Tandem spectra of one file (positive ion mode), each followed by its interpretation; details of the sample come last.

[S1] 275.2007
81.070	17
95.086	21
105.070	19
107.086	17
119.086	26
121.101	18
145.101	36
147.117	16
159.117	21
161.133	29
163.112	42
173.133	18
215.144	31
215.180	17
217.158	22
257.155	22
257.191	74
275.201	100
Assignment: Ion formula C18H27O2+; adduct and structure open. tR 10.2 min.
Fragment ions: 81.070 C6H9+ | 95.086 C7H11+ | 105.070 C8H9+ | 107.086 C8H11+ | 119.086 C9H11+ | 121.101 C9H13+ | 145.101 C11H13+ | 147.117 C11H15+ | 159.117 C12H15+ | 161.133 C12H17+ | 163.112 C11H15O+ | 173.133 C13H17+ | 215.144 C15H19O+ (loss of C3H8O) | 215.180 C16H23+ (loss of C2H4O2) | 217.158 C15H21O+ (loss of C3H6O) | 257.191 C18H25O+ (loss of H2O) | 275.201 C18H27O2+ (precursor)

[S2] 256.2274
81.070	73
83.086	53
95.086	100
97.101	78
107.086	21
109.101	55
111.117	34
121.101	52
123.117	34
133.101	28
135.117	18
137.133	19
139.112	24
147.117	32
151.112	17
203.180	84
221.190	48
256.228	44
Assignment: Ion formula C15H30NO2+; adduct and structure open. tR 10.2 min.
Fragment ions: 81.070 C6H9+ | 83.086 C6H11+ | 95.086 C7H11+ | 97.101 C7H13+ | 107.086 C8H11+ | 109.101 C8H13+ | 111.117 C8H15+ | 121.101 C9H13+ | 123.117 C9H15+ | 133.101 C10H13+ | 135.117 C10H15+ | 137.133 C10H17+ | 139.112 C9H15O+ | 203.180 C15H23+ (loss of 2 H2O + NH3) | 221.190 C15H25O+ (loss of H2O + NH3) | 256.228 C15H30NO2+ (precursor)

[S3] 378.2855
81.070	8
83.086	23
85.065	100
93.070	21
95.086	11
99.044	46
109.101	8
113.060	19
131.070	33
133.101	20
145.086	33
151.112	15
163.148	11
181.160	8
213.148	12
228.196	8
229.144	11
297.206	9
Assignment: Likely formula C19H36O6 ([M+NH4]+, ion C19H40NO6+). tR 10.2 min.
Fragment ions: 81.070 C6H9+ | 83.086 C6H11+ | 85.065 C5H9O+ | 93.070 C7H9+ | 95.086 C7H11+ | 99.044 C5H7O2+ | 109.101 C8H13+ | 113.060 C6H9O2+ | 131.070 C6H11O3+ | 133.101 C10H13+ | 145.086 C7H13O3+ | 151.112 C10H15O+ | 163.148 C12H19+ | 181.160 C12H21O+ | 228.196 C13H26NO2+ | 297.206 C17H29O4+ (loss of C2H11NO2)

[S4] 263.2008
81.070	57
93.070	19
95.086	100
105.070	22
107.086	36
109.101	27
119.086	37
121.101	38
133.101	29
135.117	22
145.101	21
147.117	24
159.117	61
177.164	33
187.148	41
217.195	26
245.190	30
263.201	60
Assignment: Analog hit: 5-hydroxyculmorin | CC1(C)C(O)CCC2(C)C3C(O)CC2(C)C(O)C31 | [M+H-H2O]+ | delta +26.0157 | +C2H2. (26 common, 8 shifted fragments) That gives C17H27O2+. Likely change: C2H2 more (two carbons and a double bond). The formula is firmer than the structure. tR 10.1 min.
Fragment ions: 81.070 C6H9+ | 93.070 C7H9+ | 95.086 C7H11+ | 105.070 C8H9+ | 107.086 C8H11+ | 109.101 C8H13+ | 119.086 C9H11+ | 121.101 C9H13+ | 133.101 C10H13+ | 135.117 C10H15+ | 145.101 C11H13+ | 147.117 C11H15+ | 159.117 C12H15+ | 177.164 C13H21+ (loss of C4H6O2) | 187.148 C14H19+ (loss of C3H8O2) | 217.195 C16H25+ (loss of CH2O2) | 245.190 C17H25O+ (loss of H2O) | 263.201 C17H27O2+ (precursor)

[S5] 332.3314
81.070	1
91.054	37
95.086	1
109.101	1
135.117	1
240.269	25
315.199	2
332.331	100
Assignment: Ion formula C23H42N+; adduct and structure open. Likely class: Benzene and substituted derivatives. tR 10.2 min.
Fragment ions: 91.054 C7H7+ | 240.269 C16H34N+ (loss of C7H8) | 332.331 C23H42N+ (precursor)

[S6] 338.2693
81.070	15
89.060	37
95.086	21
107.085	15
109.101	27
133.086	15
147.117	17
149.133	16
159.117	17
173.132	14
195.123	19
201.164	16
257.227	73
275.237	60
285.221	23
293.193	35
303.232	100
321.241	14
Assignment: Likely formula C20H32O3 ([M+NH4]+, ion C20H36NO3+). tR 10.2 min.
Fragment ions: 81.070 C6H9+ | 95.086 C7H11+ | 107.085 C8H11+ | 109.101 C8H13+ | 147.117 C11H15+ | 149.133 C11H17+ | 159.117 C12H15+ | 173.132 C13H17+ | 257.227 C19H29+ (loss of CH7NO3) | 275.237 C19H31O+ (loss of CH5NO2) | 285.221 C20H29O+ (loss of 2 H2O + NH3) | 303.232 C20H31O2+ (loss of H2O + NH3)

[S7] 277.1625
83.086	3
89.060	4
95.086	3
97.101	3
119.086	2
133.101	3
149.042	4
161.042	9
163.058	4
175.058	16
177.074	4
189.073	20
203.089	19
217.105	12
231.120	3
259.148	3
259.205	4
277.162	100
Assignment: Ion formula C17H25OS+; adduct and structure open. tR 10.2 min.
Fragment ions: 83.086 C6H11+ | 95.086 C7H11+ | 97.101 C7H13+ | 119.086 C9H11+ | 133.101 C10H13+ | 149.042 C9H9S+ | 161.042 C10H9S+ | 163.058 C10H11S+ | 175.058 C11H11S+ | 177.074 C11H13S+ | 189.073 C12H13S+ (loss of C5H12O) | 203.089 C13H15S+ (loss of C4H10O) | 217.105 C14H17S+ (loss of C3H8O) | 231.120 C15H19S+ (loss of C2H6O) | 277.162 C17H25OS+ (precursor)

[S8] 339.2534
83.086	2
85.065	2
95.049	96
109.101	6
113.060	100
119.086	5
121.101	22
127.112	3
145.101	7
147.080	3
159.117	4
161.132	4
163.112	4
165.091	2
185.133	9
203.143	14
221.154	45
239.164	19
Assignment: Likely formula C20H34O4 ([M+H]+, ion C20H35O4+). tR 10.2 min.
Fragment ions: 95.049 C6H7O+ | 109.101 C8H13+ | 113.060 C6H9O2+ | 119.086 C9H11+ | 121.101 C9H13+ | 145.101 C11H13+ | 159.117 C12H15+ | 161.132 C12H17+ | 163.112 C11H15O+ | 185.133 C14H17+ | 221.154 C14H21O2+ | 239.164 C14H23O3+

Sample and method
Source given for the study: environmental samples
Instrument: Q Exactive
Material: reef water dissolved organic matter
Setting: coral reef
Project: Moorea2021 Diel PearlJam Recharge
Tags: Coral reefs, DOM
